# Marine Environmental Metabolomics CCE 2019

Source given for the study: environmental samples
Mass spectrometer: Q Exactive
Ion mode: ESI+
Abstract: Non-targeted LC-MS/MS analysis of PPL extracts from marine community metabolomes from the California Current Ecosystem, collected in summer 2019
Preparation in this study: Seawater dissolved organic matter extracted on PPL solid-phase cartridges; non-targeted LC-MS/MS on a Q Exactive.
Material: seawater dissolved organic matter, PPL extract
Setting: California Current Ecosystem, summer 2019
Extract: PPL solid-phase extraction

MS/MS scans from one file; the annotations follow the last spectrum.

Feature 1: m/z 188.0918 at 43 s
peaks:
  - [128.071, 100, "C6H10NO2+"]
  - [111.044, 71, "C6H7O2+"]
  - [84.045, 46, "C4H6NO+"]
  - [170.081, 40, "C8H12NO3+"]
  - [83.050, 37, "C5H7O+"]
  - [126.055, 36, "C6H8NO2+"]
  - [110.060, 21, "C6H8NO+"]
  - [85.029, 19, "C4H5O2+"]
  - [82.066, 13, "C5H8N+"]
  - [86.061, 12, "C4H8NO+"]
  - [188.092, 12, "precursor"]
  - [146.081, 11, "C6H12NO3+"]
  - [152.071, 10, "C8H10NO2+"]
  - [98.061, 8, "C5H8NO+"]
  - [129.055, 6, "C6H9O3+"]
  - [100.076, 5, "C5H10NO+"]
  - [114.055, 5, "C5H8NO2+"]
  - [96.045, 3]
  - [97.029, 3]
  - [124.076, 3]
  - [142.086, 2]
  - [156.065, 2]
  - [112.076, 1]
  - [84.081, 1]
  - [138.055, 1]
  - [99.045, 1]
  - [87.045, 1]
  - [93.034, 1]
Feature 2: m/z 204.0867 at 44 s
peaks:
  - [138.055, 100, "C7H8NO2+"]
  - [126.055, 57, "C6H8NO2+"]
  - [144.066, 39, "C6H10NO3+"]
  - [84.045, 28, "C4H6NO+"]
  - [98.061, 14, "C5H8NO+"]
  - [96.045, 13, "C5H6NO+"]
  - [168.066, 12, "C8H10NO3+"]
  - [186.077, 9, "C8H12NO4+"]
  - [97.029, 7, "C5H5O2+"]
  - [204.086, 6, "precursor"]
  - [109.029, 5, "C6H5O2+"]
  - [127.039, 5, "C6H7O3+"]
  - [111.045, 4]
  - [99.045, 4]
  - [85.029, 4]
  - [162.076, 3]
  - [83.050, 3]
  - [81.034, 3]
  - [114.055, 3]
  - [140.070, 2]
  - [108.045, 2]
  - [142.050, 2]
  - [158.081, 2]
  - [128.071, 2]
  - [80.050, 2]
  - [124.040, 1]
  - [110.060, 1]
  - [82.066, 1]
Feature 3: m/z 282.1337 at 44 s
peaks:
  - [282.134, 100, "precursor"]
  - [236.128, 25, "C13H18NO3+"]
  - [97.029, 19, "C5H5O2+"]
  - [178.086, 13, "C10H12NO2+"]
  - [127.039, 12, "C6H7O3+"]
  - [224.092, 11, "C11H14NO4+"]
  - [151.076, 11, "C9H11O2+"]
  - [115.039, 10, "C5H7O3+"]
  - [85.029, 10, "C4H5O2+"]
  - [149.096, 9, "C10H13O+"]
  - [194.118, 8, "C11H16NO2+"]
  - [80.050, 8, "C5H6N+"]
  - [191.107, 7, "C12H15O2+"]
  - [111.045, 6, "C6H7O2+"]
  - [229.071, 6]
  - [99.045, 6, "C5H7O2+"]
  - [264.126, 6]
  - [187.060, 6, "C8H11O5+"]
  - [265.119, 6]
  - [240.123, 6, "C12H18NO4+"]
  - [219.106, 6]
  - [109.029, 5, "C6H5O2+"]
  - [169.050, 5, "C8H9O4+"]
  - [155.034, 5, "C7H7O4+"]
  - [247.082, 5]
  - [133.050, 4, "C5H9O4+"]
  - [264.161, 4]
  - [81.034, 4, "C5H5O+"]
Feature 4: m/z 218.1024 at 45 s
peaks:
  - [138.055, 100, "C7H8NO2+"]
  - [126.055, 35, "C6H8NO2+"]
  - [84.045, 14, "C4H6NO+"]
  - [168.066, 14, "C8H10NO3+"]
  - [96.045, 12, "C5H6NO+"]
  - [98.061, 11, "C5H8NO+"]
  - [158.081, 11, "C7H12NO3+"]
  - [182.081, 11, "C9H12NO3+"]
  - [140.071, 10, "C7H10NO2+"]
  - [144.066, 8, "C6H10NO3+"]
  - [200.092, 6, "C9H14NO4+"]
  - [111.044, 5, "C6H7O2+"]
  - [109.029, 4, "C6H5O2+"]
  - [141.055, 4]
  - [97.029, 4]
  - [108.045, 4]
  - [218.102, 3, "precursor"]
  - [85.029, 3]
  - [83.050, 2]
  - [186.076, 2]
  - [150.055, 2]
  - [128.071, 2]
  - [112.076, 2]
  - [114.055, 2]
  - [81.034, 2]
  - [90.056, 2]
  - [110.060, 2]
  - [99.045, 2]
Feature 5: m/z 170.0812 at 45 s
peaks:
  - [128.071, 100, "C6H10NO2+"]
  - [111.044, 72, "C6H7O2+"]
  - [83.050, 50, "C5H7O+"]
  - [84.045, 32, "C4H6NO+"]
  - [110.060, 32, "C6H8NO+"]
  - [82.066, 19, "C5H8N+"]
  - [152.071, 16, "C8H10NO2+"]
  - [170.081, 14, "precursor"]
  - [152.107, 13]
  - [86.061, 12, "C4H8NO+"]
  - [98.061, 10, "C5H8NO+"]
  - [126.055, 9, "C6H8NO2+"]
  - [124.076, 7, "C7H10NO+"]
  - [100.076, 7, "C5H10NO+"]
  - [96.045, 4]
  - [84.082, 3]
  - [138.055, 2]
  - [93.034, 2]
  - [124.112, 2]
  - [125.060, 2]
  - [110.097, 2]
  - [146.993, 2]
  - [114.055, 1]
  - [124.006, 1]
  - [142.087, 1]
  - [142.050, 1]
  - [97.029, 1]
  - [153.054, 1]

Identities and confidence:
1 (188.0918): The ion is C8H14NO4+. Class: Organooxygen compounds. (p = 1.00)
2 (204.0867): The ion is C8H14NO5+. Class: Organooxygen compounds. May be an in-source fragment. (p = 1.00)
3 (282.1337): C14H20NO5+; most likely C14H19NO5 as [M+H]+. No structure assigned. Class: Carboxylic acids and derivatives.
4 (218.1024): The ion is C9H16NO5+. (p = 1.00)
5 (170.0812): The ion is C8H12NO3+.
